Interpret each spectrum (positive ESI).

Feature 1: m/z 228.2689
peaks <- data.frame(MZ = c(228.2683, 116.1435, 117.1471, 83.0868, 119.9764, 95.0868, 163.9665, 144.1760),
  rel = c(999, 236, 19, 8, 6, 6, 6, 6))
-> Composition C15H34N+; not identified further. Class: Organonitrogen compounds. Eluted at 479 s.
Assigned peaks: 116.1435 C7H18N+ | 228.2683 C15H34N+ (precursor)

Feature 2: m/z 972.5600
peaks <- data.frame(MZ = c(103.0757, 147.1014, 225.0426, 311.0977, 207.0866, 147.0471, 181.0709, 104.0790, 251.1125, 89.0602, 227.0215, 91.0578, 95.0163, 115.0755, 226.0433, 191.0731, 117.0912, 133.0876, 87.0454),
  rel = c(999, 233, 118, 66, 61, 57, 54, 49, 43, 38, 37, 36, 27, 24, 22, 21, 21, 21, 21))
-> No confident match or formula. Eluted at 480 s.

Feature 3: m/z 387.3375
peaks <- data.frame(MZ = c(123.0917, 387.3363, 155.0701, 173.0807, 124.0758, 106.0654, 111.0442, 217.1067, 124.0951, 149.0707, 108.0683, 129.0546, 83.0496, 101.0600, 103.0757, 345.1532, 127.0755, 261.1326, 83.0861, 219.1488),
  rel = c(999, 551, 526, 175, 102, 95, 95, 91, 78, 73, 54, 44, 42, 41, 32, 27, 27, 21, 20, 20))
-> Likely formula C25H42N2O ([M+H]+, ion C25H43N2O+). Eluted at 481 s.
Assigned peaks: 83.0496 C5H7O+ | 106.0654 C7H8N+ | 123.0917 C7H11N2+ | 124.0758 C7H10NO+ | 149.0707 C8H9N2O+ | 387.3363 C25H43N2O+ (precursor)

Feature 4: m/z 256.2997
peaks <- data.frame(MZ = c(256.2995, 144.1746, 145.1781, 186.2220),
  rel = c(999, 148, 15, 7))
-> Composition C17H38N+; not identified further. Eluted at 484 s.
Assigned peaks: 144.1746 C9H22N+ | 186.2220 C12H28N+ loss of C5H10 | 256.2995 C17H38N+ (precursor)

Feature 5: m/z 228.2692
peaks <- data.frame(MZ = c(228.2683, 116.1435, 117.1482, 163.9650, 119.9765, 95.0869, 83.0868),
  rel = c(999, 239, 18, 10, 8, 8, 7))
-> Composition C15H34N+; not identified further. Eluted at 486 s.
Assigned peaks: 116.1435 C7H18N+ | 228.2683 C15H34N+ (precursor)

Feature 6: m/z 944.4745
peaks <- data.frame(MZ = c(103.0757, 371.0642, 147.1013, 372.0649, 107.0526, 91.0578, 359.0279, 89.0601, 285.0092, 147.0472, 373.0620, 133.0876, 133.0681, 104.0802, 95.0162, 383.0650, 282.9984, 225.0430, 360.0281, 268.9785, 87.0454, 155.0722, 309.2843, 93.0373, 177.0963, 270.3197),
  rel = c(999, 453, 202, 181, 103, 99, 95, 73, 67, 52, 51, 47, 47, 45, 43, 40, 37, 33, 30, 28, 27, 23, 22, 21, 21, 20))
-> No confident match or formula. Eluted at 487 s.

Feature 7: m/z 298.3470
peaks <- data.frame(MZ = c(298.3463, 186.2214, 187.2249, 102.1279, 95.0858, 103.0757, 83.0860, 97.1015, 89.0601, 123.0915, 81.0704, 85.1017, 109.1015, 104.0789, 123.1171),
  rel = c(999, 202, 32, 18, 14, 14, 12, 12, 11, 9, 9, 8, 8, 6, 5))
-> Composition C20H44N+; not identified further. Class: Organonitrogen compounds. Eluted at 489 s.
Assigned peaks: 83.0860 C6H11+ | 97.1015 C7H13+ | 102.1279 C6H16N+ | 186.2214 C12H28N+ | 298.3463 C20H44N+ (precursor)

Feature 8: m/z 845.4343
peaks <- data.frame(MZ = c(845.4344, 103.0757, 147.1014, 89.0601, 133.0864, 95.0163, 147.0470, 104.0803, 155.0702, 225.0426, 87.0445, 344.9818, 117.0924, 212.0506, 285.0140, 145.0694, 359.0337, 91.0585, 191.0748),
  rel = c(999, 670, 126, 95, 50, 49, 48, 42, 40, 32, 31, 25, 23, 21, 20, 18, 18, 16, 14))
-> No annotation. Eluted at 489 s.

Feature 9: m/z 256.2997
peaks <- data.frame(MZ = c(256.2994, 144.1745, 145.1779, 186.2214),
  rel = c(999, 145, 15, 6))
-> Composition C17H38N+; not identified further. Class: Organonitrogen compounds. Eluted at 491 s.
Assigned peaks: 144.1745 C9H22N+ | 186.2214 C12H28N+ loss of C5H10 | 256.2994 C17H38N+ (precursor)

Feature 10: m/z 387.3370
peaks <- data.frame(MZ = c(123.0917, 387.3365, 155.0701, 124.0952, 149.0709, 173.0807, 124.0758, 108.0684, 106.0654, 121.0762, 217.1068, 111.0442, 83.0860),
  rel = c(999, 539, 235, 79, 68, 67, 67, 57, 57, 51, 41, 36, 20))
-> Likely formula C25H42N2O ([M+H]+, ion C25H43N2O+). Class: Benzene and substituted derivatives. Eluted at 491 s.
Assigned peaks: 106.0654 C7H8N+ | 121.0762 C7H9N2+ | 123.0917 C7H11N2+ | 124.0758 C7H10NO+ | 149.0709 C8H9N2O+ | 387.3365 C25H43N2O+ (precursor)

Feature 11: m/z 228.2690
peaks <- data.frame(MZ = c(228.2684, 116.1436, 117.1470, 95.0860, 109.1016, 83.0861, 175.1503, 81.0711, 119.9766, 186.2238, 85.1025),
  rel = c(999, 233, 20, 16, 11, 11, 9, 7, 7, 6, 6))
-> Composition C15H34N+; not identified further. Eluted at 492 s.
Assigned peaks: 83.0861 C6H11+ | 116.1436 C7H18N+ | 228.2684 C15H34N+ (precursor)

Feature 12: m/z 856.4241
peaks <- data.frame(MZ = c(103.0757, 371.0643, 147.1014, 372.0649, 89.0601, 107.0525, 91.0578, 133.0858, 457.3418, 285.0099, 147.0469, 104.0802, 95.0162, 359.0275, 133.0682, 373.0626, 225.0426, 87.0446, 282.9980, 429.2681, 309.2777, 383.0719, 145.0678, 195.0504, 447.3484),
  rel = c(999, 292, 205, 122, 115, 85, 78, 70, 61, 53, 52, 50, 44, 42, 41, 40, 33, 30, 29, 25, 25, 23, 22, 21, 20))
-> Unassigned. Eluted at 494 s.

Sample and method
Sample origin: Homo sapiens
Acquired on: Q Exactive
Preparation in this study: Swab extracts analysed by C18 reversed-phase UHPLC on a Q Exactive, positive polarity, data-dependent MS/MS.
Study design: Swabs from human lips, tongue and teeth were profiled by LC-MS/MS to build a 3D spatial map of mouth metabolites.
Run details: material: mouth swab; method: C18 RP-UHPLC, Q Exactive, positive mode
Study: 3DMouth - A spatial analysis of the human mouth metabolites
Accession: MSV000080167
